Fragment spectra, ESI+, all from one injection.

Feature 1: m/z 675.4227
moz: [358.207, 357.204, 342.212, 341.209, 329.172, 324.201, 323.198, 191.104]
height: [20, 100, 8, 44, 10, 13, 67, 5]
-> No annotation. Eluted at 5.2 min.

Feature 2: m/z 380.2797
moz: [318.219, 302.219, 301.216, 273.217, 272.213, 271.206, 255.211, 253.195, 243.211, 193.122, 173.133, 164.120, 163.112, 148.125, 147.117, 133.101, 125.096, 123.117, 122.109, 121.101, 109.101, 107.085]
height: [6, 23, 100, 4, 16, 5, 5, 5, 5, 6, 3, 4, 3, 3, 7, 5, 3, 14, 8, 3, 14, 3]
label: [null, null, "C20H29O2+", null, "C19H28O+•", "C19H27O+", "C19H27+", "C19H25+", "C18H27+", "C12H17O2+", null, null, null, null, "C11H15+", "C10H13+", null, "C9H15+", null, null, "C8H13+", null]
-> Ion formula C22H38NO4+; adduct and structure open. Estimated probability 0.98. Eluted at 5.2 min.

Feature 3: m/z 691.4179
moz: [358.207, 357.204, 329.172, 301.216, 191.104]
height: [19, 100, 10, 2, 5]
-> No annotation. Eluted at 5.2 min.

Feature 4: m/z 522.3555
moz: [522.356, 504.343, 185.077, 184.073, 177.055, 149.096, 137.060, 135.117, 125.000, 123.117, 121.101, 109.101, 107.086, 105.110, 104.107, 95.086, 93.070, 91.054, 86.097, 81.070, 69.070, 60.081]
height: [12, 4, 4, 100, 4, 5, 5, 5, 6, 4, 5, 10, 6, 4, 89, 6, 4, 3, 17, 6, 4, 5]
label: ["precursor", "C26H51NO6P+", null, "C5H15NO4P+", "C10H9O3+", "C10H13O+", "C8H9O2+", "C10H15+", "C2H6O4P+", "C9H15+", "C9H13+", "C8H13+", "C8H11+", null, "C5H14NO+", "C7H11+", null, null, "C5H12N+", "C6H9+", null, "C3H10N+"]
-> LPC 18:1, C26H52NO7P, [M+H]+; lysophosphatidylcholine by its class-specific fragments. The chain is known only by its carbons and double bonds. Eluted at 5.2 min.

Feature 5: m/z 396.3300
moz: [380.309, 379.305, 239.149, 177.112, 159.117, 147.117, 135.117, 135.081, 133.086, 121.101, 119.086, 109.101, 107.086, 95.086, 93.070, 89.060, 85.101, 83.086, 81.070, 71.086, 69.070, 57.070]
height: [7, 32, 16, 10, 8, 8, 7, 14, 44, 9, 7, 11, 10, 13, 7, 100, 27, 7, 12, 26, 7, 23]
label: [null, "C20H43O6+", "C10H23O6+", "C8H17O4+", "C12H15+", "C11H15+", "C10H15+", "C9H11O+", "C6H13O3+", "C9H13+", "C9H11+", "C8H13+", "C8H11+", "C7H11+", "C7H9+", "C4H9O2+", "C6H13+", "C6H11+", "C6H9+", "C5H11+", "C5H9+", "C4H9+"]
-> Likely formula C20H42O6 ([M+NH4]+, ion C20H46NO6+). Class: Organooxygen compounds. Estimated probability 0.93. Eluted at 5.2 min.
Ranked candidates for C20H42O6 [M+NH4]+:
  2-[2-[2-[2-(2-decoxyethoxy)ethoxy]ethoxy]ethoxy]ethanol, CCCCCCCCCCOCCOCCOCCOCCOCCO 52%
  CCCCC(C)CCCCOCCOCCOCCOCCOCCO 6%
  CCCCCCC(C)CCOCCOCCOCCOCCOCCO 5%
  CC(C)CCCCCCCOCCOCCOCCOCCOCCO 4%
  CCCCCC(C)CCCOCCOCCOCCOCCOCCO 4%
  something else 29%

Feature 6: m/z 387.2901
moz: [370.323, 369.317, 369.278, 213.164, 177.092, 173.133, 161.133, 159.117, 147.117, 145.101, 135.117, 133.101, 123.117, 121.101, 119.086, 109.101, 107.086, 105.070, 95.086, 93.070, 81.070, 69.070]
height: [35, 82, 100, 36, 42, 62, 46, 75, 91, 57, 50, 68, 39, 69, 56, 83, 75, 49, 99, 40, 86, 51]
label: [null, null, "C25H37O2+", "C16H21+", "C11H13O2+", "C13H17+", "C12H17+", "C12H15+", "C11H15+", "C11H13+", "C10H15+", "C10H13+", "C9H15+", "C9H13+", "C9H11+", "C8H13+", "C8H11+", "C8H9+", "C7H11+", "C7H9+", "C6H9+", "C5H9+"]
-> Ion formula C25H39O3+; adduct and structure open. Class: Steroids and steroid derivatives. Estimated probability 0.96. Eluted at 5.2 min.

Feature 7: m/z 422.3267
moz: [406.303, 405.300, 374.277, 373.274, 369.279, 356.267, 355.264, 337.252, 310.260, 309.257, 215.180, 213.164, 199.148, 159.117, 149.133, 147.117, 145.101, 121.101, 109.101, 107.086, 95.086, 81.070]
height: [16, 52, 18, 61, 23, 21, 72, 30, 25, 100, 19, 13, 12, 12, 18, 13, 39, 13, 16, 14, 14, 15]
label: [null, "C25H41O4+", null, "C24H37O3+", "C25H37O2+", null, "C24H35O2+", "C24H33O+", null, "C23H33+", "C16H23+", "C16H21+", "C15H19+", "C12H15+", "C11H17+", "C11H15+", "C11H13+", "C9H13+", "C8H13+", "C8H11+", "C7H11+", "C6H9+"]
-> Ion formula C25H44NO4+; adduct and structure open. Class: Steroids and steroid derivatives. Estimated probability 1.00. Eluted at 5.2 min.

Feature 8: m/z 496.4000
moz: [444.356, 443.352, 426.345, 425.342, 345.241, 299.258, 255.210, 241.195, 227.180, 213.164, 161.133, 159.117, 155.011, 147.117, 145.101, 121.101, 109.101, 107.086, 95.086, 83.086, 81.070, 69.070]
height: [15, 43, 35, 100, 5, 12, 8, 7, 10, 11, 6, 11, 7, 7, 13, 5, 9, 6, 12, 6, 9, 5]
label: [null, "C29H47O3+", null, "C29H45O2+", null, "C18H35O3+", "C19H27+", "C18H25+", "C17H23+", "C16H21+", "C12H17+", "C12H15+", null, "C11H15+", "C11H13+", "C9H13+", "C8H13+", "C8H11+", "C7H11+", "C6H11+", "C6H9+", "C5H9+"]
-> Likely formula C29H50O5 ([M+NH4]+, ion C29H54NO5+). Class: Steroids and steroid derivatives. Estimated probability 0.97. Eluted at 5.2 min.

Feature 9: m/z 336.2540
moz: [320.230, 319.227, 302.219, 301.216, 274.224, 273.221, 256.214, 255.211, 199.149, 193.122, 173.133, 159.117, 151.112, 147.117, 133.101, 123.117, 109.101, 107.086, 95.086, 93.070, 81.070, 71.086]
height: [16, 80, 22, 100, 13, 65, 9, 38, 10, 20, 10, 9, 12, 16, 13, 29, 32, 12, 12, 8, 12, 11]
label: [null, "C20H31O3+", null, "C20H29O2+", null, "C19H29O+", null, "C19H27+", null, "C12H17O2+", "C13H17+", "C12H15+", "C10H15O+", "C11H15+", "C10H13+", "C9H15+", "C8H13+", "C8H11+", "C7H11+", "C7H9+", "C6H9+", "C5H11+"]
-> Ion formula C20H34NO3+; adduct and structure open. Class: Prenol lipids. Estimated probability 1.00. Eluted at 5.3 min.

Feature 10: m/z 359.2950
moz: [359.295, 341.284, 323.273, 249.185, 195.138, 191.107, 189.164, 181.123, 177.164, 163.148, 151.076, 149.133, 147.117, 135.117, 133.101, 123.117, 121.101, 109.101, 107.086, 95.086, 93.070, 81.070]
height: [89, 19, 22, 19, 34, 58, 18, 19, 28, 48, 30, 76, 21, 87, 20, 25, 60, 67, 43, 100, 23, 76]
label: ["precursor", "C24H37O+", "C24H35+", "C16H25O2+", "C12H19O2+", "C12H15O2+", "C14H21+", "C11H17O2+", "C13H21+", "C12H19+", "C9H11O2+", "C11H17+", "C11H15+", "C10H15+", "C10H13+", "C9H15+", "C9H13+", "C8H13+", "C8H11+", "C7H11+", "C7H9+", "C6H9+"]
-> Ion formula C24H39O2+; adduct and structure open. Class: Steroids and steroid derivatives. Estimated probability 1.00. Eluted at 5.3 min.

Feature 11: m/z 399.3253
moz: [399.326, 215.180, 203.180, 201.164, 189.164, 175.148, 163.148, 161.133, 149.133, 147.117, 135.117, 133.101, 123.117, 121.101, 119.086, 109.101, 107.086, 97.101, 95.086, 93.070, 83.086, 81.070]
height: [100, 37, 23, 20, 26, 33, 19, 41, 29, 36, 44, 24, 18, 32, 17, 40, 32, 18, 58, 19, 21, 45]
label: ["precursor", "C16H23+", "C15H23+", "C15H21+", "C14H21+", "C13H19+", "C12H19+", "C12H17+", "C11H17+", "C11H15+", "C10H15+", "C10H13+", "C9H15+", "C9H13+", "C9H11+", "C8H13+", "C8H11+", "C7H13+", "C7H11+", "C7H9+", "C6H11+", "C6H9+"]
-> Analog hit: ChenoDeoxyCholic acid | CC(CCC(=O)O)C1CCC2C3C(O)CC4CC(O)CCC4(C)C3CCC12C | [M+H-2H2O]+ | delta +42.0470 | +C3H6. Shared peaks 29, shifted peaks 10. Ion formula C27H43O2+. The scaffold is a hypothesis. Eluted at 5.3 min.

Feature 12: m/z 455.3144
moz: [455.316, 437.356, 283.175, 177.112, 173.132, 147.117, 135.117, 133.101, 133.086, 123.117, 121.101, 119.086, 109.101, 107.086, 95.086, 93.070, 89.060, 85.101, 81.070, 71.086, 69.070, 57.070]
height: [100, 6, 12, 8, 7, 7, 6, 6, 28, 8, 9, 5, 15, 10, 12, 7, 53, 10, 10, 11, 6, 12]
label: ["precursor", null, null, null, "C13H17+", "C11H15+", "C10H15+", "C10H13+", null, "C9H15+", "C9H13+", "C9H11+", "C8H13+", "C8H11+", "C7H11+", "C7H9+", null, "C6H13+", "C6H9+", "C5H11+", "C5H9+", "C4H9+"]
-> Ion formula C27H44NaO4+; adduct and structure open. This ion alone may not settle the call. Estimated probability 0.93. Eluted at 5.4 min.

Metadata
Organism: Rattus norvegicus
Instrument: Q Exactive
Material: feces
Study: ONR RatStudy
Keywords: Sleep Deprivation
